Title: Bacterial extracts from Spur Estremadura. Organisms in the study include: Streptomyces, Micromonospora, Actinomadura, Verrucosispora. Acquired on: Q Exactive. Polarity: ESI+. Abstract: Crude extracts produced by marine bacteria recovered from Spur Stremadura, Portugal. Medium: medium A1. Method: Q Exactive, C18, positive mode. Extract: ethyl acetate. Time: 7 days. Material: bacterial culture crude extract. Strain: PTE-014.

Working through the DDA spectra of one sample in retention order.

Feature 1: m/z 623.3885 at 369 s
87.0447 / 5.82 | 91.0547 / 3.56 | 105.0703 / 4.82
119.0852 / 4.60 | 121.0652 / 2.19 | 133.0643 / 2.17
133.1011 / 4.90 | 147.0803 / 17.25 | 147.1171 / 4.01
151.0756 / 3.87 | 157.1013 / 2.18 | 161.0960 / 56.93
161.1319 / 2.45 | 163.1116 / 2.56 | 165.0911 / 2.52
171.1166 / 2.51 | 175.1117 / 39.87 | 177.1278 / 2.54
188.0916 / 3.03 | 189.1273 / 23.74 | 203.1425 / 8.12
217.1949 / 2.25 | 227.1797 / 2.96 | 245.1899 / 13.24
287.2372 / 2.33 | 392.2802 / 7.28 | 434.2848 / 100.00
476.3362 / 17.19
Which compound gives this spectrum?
No confident match or formula.

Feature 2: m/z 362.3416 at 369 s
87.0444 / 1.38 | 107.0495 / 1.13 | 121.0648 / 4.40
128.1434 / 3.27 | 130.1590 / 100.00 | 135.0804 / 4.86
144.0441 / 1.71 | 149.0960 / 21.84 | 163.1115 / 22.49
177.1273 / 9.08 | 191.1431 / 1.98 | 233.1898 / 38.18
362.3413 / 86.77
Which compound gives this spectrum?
Assigned ions: 233.1898 C16H25O+, 163.1115 C11H15O+, 130.1590 C8H20N+. C24H44NO+; most likely C24H43NO as [M+H]+. No structure assigned. (p = 0.87)

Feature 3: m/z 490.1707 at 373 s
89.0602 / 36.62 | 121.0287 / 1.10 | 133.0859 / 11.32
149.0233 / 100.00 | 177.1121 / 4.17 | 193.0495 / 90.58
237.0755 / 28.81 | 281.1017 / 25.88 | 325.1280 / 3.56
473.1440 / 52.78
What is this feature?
Peaks explained: 473.1440 C24H25O10+, 281.1017 C14H17O6+, 237.0755 C12H13O5+, 193.0495 C10H9O4+, 149.0233 C8H5O3+, 89.0602 C4H9O2+. C24H28NO10+; most likely C24H24O10 as [M+NH4]+. No structure assigned. (p = 0.97).
Chance of each structure for C24H24O10 [M+NH4]+: O=C1OCCOCCOC(=O)c2ccccc2C(=O)OCCOCCOC(=O)c2ccccc21 (30%); O=C1OCCOCCOC(=O)c2ccc(cc2)C(=O)OCCOCCOC(=O)c2ccc1cc2 (24%); other (46%)

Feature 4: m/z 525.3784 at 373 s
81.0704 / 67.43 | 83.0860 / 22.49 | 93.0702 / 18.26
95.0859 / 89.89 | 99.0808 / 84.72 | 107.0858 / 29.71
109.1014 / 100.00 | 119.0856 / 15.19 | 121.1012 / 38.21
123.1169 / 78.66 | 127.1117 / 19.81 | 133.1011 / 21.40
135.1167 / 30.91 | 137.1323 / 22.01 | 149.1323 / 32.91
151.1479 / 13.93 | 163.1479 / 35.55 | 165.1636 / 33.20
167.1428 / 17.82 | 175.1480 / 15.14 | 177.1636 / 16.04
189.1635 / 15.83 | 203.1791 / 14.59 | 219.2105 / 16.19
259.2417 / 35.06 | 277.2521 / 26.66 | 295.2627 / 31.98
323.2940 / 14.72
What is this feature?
Peaks explained: 123.1169 C9H15+, 121.1012 C9H13+, 109.1014 C8H13+, 99.0808 C6H11O+, 95.0859 C7H11+, 81.0704 C6H9+. C30H53O7+ fits the precursor and fragments; [M+H]+ of C30H52O7. Structure not assigned.

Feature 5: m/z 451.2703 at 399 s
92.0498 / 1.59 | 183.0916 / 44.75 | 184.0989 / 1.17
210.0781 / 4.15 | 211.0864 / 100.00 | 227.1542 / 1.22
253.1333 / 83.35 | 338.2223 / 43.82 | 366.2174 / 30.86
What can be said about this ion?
Main product ions: 338.2223 C21H28N3O+, 253.1333 C16H17N2O+, 211.0864 C13H11N2O+, 183.0916 C12H11N2+. Ion formula C26H35N4O3+; adduct and structure open. (p = 0.92)

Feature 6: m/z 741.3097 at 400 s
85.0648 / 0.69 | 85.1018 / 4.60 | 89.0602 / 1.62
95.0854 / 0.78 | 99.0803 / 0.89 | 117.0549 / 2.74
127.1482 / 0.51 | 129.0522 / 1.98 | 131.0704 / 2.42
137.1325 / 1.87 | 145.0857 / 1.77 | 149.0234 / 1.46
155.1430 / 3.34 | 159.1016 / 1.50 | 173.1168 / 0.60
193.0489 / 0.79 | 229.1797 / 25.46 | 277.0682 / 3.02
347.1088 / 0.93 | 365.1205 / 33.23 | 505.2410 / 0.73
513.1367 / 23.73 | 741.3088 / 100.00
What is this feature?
C37H50NaO14+; most likely C37H50O14 as [M+Na]+. No structure assigned. (p = 0.90)

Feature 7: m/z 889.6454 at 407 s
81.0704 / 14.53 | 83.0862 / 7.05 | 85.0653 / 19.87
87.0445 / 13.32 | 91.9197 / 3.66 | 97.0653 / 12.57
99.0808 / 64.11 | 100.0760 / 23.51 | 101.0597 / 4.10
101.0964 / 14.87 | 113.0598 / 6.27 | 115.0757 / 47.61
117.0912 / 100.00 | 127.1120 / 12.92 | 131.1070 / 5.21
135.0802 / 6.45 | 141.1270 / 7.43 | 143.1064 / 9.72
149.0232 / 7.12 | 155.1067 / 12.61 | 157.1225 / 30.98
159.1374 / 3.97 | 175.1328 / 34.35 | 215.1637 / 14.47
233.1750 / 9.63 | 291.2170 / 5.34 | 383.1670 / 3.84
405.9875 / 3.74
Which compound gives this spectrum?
Assigned ions: 117.0912 C6H13O2+, 115.0757 C6H11O2+, 99.0808 C6H11O+. C45H93O16+; most likely C45H92O16 as [M+H]+. No structure assigned. Likely class: Organooxygen compounds. (p = 0.94).
Chance of each structure for C45H92O16 [M+H]+: CC(O)COC(C)COC(C)COC(C)COC(C)COC(C)COC(C)COC(C)COC(C)COC(C)COC(C)COC(C)COC(C)COC(C)COC(C)CO (34%); OCCCOCCCOCCCOCCCOCCCOCCCOCCCOCCCOCCCOCCCOCCCOCCCOCCCOCCCOCCCO (in silico) (5%); other (61%)

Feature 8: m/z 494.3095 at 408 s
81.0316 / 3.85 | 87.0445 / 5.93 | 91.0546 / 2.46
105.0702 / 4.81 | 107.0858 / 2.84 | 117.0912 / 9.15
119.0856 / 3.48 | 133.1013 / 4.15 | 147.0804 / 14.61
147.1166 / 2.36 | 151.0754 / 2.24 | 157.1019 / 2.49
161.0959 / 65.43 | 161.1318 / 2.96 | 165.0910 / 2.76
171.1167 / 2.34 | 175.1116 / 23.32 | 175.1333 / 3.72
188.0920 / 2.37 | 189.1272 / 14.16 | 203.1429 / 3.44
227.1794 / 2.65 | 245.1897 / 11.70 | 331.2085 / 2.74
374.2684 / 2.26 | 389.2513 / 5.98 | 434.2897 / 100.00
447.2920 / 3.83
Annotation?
Assigned ions: 434.2897 C25H40NO5+, 245.1897 C17H25O+, 189.1272 C13H17O+, 175.1116 C12H15O+, 161.0959 C11H13O+, 147.0804 C10H11O+. Ion formula C27H44NO7+; adduct and structure open. (p = 0.93)

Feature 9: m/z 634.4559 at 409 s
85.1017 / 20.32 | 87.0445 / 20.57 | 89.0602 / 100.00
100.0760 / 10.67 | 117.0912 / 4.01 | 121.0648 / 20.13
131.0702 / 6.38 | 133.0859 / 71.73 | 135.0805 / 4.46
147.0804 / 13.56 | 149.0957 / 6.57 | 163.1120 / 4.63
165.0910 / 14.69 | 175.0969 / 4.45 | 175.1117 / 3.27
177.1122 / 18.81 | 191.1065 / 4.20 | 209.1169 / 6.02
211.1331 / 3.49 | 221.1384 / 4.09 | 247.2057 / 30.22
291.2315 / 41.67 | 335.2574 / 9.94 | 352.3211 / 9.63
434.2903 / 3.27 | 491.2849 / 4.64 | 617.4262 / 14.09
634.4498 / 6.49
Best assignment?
Assigned ions: 291.2315 C19H31O2+, 247.2057 C17H27O+, 133.0859 C6H13O3+, 89.0602 C4H9O2+. Ion formula C33H64NO10+; adduct and structure open. (p = 0.92)

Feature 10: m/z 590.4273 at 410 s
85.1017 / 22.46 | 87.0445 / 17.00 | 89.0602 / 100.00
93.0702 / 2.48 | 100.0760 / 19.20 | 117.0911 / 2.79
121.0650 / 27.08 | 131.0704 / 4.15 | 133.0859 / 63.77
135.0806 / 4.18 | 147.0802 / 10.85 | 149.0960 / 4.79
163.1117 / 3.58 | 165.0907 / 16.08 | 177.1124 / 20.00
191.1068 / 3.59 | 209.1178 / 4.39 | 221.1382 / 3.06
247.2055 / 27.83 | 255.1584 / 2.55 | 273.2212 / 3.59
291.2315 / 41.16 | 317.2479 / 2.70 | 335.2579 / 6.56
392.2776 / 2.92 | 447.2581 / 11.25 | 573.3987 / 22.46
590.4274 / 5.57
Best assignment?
Fragments: 291.2315 C19H31O2+, 247.2055 C17H27O+, 121.0650 C8H9O+. Ion formula C31H60NO9+; adduct and structure open. (p = 1.00)

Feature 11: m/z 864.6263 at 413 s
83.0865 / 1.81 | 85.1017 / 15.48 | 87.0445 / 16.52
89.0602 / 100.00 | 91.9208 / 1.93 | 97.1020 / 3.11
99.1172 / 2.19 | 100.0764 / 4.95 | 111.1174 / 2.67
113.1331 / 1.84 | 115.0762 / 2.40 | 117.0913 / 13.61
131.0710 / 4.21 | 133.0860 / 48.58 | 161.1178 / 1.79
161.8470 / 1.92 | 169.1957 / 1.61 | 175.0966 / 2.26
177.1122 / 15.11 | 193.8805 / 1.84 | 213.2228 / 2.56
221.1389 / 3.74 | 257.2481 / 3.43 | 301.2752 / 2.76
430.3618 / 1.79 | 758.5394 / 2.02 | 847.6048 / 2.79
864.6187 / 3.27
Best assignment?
Main product ions: 133.0860 C6H13O3+, 89.0602 C4H9O2+, 87.0445 C4H7O2+, 85.1017 C6H13+. C42H90NO16+; most likely C42H86O16 as [M+NH4]+. No structure assigned. (p = 0.90).
Chance of each structure for C42H86O16 [M+NH4]+: CCCCCCCCCCCCOCCOCCOCCOCCOCCOCCOCCOCCOCCOCCOCCOCCOCCOCCOCCO (30%); other (70%)

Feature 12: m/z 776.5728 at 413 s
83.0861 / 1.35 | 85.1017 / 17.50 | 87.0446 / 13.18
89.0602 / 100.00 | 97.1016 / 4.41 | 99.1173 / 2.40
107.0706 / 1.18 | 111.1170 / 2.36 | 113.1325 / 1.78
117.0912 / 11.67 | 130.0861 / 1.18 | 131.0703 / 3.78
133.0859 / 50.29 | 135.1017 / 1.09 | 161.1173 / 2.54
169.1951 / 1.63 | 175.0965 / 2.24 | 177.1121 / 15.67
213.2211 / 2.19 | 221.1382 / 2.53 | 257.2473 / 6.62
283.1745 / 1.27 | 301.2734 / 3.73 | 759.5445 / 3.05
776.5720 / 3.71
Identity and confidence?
Peaks explained: 177.1121 C8H17O4+, 133.0859 C6H13O3+, 117.0912 C6H13O2+, 89.0602 C4H9O2+, 87.0446 C4H7O2+, 85.1017 C6H13+. C38H82NO14+; most likely C38H78O14 as [M+NH4]+. No structure assigned. (p = 0.91).
Chance of each structure for C38H78O14 [M+NH4]+: CCCCCCCCCCCCOCCOCCOCCOCCOCCOCCOCCOCCOCCOCCOCCOCCOCCO (30%); other (70%)

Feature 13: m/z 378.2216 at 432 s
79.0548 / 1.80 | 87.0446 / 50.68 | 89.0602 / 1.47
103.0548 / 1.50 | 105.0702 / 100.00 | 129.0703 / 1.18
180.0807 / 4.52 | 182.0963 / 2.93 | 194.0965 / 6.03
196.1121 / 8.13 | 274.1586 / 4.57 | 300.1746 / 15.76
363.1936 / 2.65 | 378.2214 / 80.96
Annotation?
Assigned ions: 300.1746 C22H22N+, 274.1586 C20H20N+, 196.1121 C14H14N+, 194.0965 C14H12N+, 180.0807 C13H10N+, 105.0702 C8H9+. C28H28N+; most likely C28H27N as [M+H]+. No structure assigned. (p = 0.98).
Chance of each structure for C28H27N [M+H]+: 4-(1-phenylethyl)-N-[4-(1-phenylethyl)phenyl]aniline, CC(c1ccccc1)c1ccc(Nc2ccc(C(C)c3ccccc3)cc2)cc1 (30%); 2-(1-phenylethyl)-N-[2-(1-phenylethyl)phenyl]aniline, CC(c1ccccc1)c1ccccc1Nc1ccccc1C(C)c1ccccc1 (11%); 3-(1-phenylethyl)-N-[3-(1-phenylethyl)phenyl]aniline, CC(c1ccccc1)c1cccc(Nc2cccc(C(C)c3ccccc3)c2)c1 (6%); other (53%)

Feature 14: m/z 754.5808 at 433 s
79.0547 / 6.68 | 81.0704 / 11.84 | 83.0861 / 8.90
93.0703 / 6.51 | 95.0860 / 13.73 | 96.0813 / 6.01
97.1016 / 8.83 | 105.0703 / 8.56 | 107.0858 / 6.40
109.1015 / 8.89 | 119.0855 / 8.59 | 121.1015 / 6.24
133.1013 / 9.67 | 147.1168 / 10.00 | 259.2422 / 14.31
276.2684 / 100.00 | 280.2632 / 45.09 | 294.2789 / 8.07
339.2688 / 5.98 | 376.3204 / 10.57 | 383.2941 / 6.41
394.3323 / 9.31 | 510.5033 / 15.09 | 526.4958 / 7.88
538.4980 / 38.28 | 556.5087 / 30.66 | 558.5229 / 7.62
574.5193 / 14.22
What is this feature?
Peaks explained: 556.5087 C37H66NO2+, 510.5033 C36H64N+, 280.2632 C18H34NO+, 276.2684 C19H34N+. C43H80NO9+; most likely C43H79NO9 as [M+H]+. No structure assigned. (p = 0.92)

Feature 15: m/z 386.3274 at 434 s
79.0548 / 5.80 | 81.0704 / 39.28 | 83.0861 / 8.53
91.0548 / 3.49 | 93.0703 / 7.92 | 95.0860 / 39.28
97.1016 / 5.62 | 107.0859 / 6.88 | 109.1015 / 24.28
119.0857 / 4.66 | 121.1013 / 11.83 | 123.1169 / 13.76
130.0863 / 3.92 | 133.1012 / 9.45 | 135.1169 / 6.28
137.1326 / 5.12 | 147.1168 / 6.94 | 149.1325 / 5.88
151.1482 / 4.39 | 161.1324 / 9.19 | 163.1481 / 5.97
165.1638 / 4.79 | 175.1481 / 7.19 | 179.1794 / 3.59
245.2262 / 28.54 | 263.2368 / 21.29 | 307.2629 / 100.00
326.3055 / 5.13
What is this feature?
Peaks explained: 109.1015 C8H13+, 95.0860 C7H11+, 81.0704 C6H9+. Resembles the [M+NH4]+ spectrum of MG 18:2 (m/z 372.3108); the precursor differs by +CH2. So [M+NH4]+ of C22H40O4. Treat the relationship as a lead only.

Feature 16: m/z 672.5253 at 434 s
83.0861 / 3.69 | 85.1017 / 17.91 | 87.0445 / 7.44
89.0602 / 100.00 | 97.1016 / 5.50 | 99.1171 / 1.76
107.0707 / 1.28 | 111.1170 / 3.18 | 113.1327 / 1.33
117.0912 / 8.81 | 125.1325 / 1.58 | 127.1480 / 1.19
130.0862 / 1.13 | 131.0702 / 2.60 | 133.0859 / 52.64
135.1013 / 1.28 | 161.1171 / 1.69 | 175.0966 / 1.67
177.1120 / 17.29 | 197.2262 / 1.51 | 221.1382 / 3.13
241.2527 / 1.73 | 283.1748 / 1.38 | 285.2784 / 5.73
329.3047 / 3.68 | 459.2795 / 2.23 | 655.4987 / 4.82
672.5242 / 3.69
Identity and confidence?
Assigned ions: 177.1120 C8H17O4+, 133.0859 C6H13O3+, 89.0602 C4H9O2+, 85.1017 C6H13+. C34H74NO11+; most likely C34H70O11 as [M+NH4]+. No structure assigned. Likely class: Organooxygen compounds. (p = 0.98).
Chance of each structure for C34H70O11 [M+NH4]+: CCCCCCCCCCCCCCOCCOCCOCCOCCOCCOCCOCCOCCOCCOCCO (50%); other (50%)

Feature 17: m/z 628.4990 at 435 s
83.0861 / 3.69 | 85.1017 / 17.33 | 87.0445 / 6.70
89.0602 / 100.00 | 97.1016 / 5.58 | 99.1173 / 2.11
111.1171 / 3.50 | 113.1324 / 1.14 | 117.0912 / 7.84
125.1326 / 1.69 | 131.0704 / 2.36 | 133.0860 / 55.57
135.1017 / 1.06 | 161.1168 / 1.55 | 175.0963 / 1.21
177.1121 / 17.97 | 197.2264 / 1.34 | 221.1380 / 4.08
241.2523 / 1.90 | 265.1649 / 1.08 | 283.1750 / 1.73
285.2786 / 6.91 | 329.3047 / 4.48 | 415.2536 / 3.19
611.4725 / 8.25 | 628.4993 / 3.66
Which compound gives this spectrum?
Main product ions: 177.1121 C8H17O4+, 133.0860 C6H13O3+, 89.0602 C4H9O2+. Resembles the [M+NH4]+ spectrum of Polidocanol (CCCCCCCCCCCCOCCOCCOCCOCCOCCOCCOCCOCCOCCO, m/z 600.4681); the precursor differs by +C2H4. Formula C32H66O10, [M+NH4]+. Most simply C2H4 more (chain two carbons longer, or two methyls), position undetermined.

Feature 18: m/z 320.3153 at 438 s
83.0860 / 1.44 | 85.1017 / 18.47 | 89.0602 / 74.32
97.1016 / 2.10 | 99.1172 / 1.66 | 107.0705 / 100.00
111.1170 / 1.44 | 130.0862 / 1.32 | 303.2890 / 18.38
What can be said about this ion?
Fragments: 303.2890 C18H39O3+, 107.0705 C4H11O3+, 85.1017 C6H13+. C18H42NO3+; most likely C18H38O3 as [M+NH4]+. No structure assigned. (p = 0.94).
Chance of each structure for C18H38O3 [M+NH4]+: 2-(2-tetradecoxyethoxy)ethanol, CCCCCCCCCCCCCCOCCOCCO (25%); CC(C)CCCCCCCCCCCOCCOCCO (in silico) (4%); other (71%)

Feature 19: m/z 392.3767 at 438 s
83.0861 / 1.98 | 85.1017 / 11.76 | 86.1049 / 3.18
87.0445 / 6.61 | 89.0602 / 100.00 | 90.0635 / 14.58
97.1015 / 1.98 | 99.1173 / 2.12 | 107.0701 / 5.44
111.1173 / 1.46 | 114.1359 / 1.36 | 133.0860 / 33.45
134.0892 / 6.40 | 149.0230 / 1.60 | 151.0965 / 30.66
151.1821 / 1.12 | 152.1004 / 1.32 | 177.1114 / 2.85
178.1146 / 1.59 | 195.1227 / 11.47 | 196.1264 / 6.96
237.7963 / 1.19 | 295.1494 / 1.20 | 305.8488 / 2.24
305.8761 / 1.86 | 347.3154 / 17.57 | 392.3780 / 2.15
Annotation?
Fragment formulas: 347.3154 C20H43O4+, 151.0965 C6H15O4+. C22H50NO4+; most likely C22H46O4 as [M+NH4]+. No structure assigned. Likely class: Organooxygen compounds. (p = 0.97).
Chance of each structure for C22H46O4 [M+NH4]+: 2-[2-(2-hexadecoxyethoxy)ethoxy]ethanol, CCCCCCCCCCCCCCCCOCCOCCOCCO (50%); other (50%)

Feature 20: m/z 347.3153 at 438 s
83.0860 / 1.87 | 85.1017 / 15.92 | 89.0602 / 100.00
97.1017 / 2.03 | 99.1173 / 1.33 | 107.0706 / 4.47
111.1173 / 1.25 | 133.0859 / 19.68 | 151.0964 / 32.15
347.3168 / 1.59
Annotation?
Main product ions: 151.0964 C6H15O4+, 85.1017 C6H13+. Ion formula C20H43O4+; adduct and structure open. (p = 1.00)

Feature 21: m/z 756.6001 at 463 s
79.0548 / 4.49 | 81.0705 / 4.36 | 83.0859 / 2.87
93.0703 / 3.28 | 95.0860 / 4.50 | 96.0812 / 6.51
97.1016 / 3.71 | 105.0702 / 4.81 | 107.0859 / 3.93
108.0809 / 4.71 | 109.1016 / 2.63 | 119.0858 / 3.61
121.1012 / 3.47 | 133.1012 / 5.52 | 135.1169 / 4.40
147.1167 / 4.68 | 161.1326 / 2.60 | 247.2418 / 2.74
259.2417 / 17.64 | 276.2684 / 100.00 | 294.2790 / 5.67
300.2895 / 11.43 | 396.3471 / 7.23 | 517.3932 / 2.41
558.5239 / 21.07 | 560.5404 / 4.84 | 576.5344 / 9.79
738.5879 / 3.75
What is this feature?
Fragments: 558.5239 C37H68NO2+, 276.2684 C19H34N+, 259.2417 C19H31+. C43H82NO9+; most likely C43H81NO9 as [M+H]+. No structure assigned. Likely class: Sphingolipids. (p = 0.99)

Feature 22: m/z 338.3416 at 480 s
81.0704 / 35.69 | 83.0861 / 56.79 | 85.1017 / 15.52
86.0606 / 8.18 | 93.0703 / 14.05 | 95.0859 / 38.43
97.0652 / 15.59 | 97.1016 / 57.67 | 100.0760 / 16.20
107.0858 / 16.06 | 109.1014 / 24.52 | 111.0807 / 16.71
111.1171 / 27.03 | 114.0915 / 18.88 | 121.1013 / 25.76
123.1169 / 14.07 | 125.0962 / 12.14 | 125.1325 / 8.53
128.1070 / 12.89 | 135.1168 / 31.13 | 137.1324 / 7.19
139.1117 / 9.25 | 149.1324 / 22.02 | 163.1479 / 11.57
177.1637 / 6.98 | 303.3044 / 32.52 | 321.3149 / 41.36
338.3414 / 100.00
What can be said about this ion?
Peaks explained: 321.3149 C22H41O+, 97.1016 C7H13+, 83.0861 C6H11+. Ion formula C22H44NO+; adduct and structure open. Likely class: Fatty Acyls. (p = 1.00)

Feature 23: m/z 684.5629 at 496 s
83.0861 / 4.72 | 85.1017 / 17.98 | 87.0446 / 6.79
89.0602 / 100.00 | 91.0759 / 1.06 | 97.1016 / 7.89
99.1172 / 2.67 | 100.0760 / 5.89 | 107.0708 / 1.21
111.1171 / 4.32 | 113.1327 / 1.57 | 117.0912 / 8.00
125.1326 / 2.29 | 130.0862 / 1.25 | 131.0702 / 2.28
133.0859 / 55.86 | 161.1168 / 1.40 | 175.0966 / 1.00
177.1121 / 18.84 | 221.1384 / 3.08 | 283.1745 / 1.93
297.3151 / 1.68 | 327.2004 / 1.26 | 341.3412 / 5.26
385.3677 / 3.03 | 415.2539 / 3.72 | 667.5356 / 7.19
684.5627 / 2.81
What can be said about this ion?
Fragment formulas: 117.0912 C6H13O2+, 85.1017 C6H13+. Ion formula C36H78NO10+; adduct and structure open. (p = 0.99)

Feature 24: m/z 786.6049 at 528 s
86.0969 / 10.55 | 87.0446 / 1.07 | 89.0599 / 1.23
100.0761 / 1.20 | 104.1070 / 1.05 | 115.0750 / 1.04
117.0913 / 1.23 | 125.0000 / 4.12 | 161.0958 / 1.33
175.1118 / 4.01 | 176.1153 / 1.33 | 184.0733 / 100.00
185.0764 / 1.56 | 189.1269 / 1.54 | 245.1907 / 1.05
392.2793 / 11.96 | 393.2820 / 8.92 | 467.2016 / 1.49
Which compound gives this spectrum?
Main product ions: 392.2793 C23H38NO4+, 184.0733 C5H15NO4P+. Lipid: PC 36:2 (C44H84NO8P, [M+H]+). Sum composition; the individual chains are not resolved.
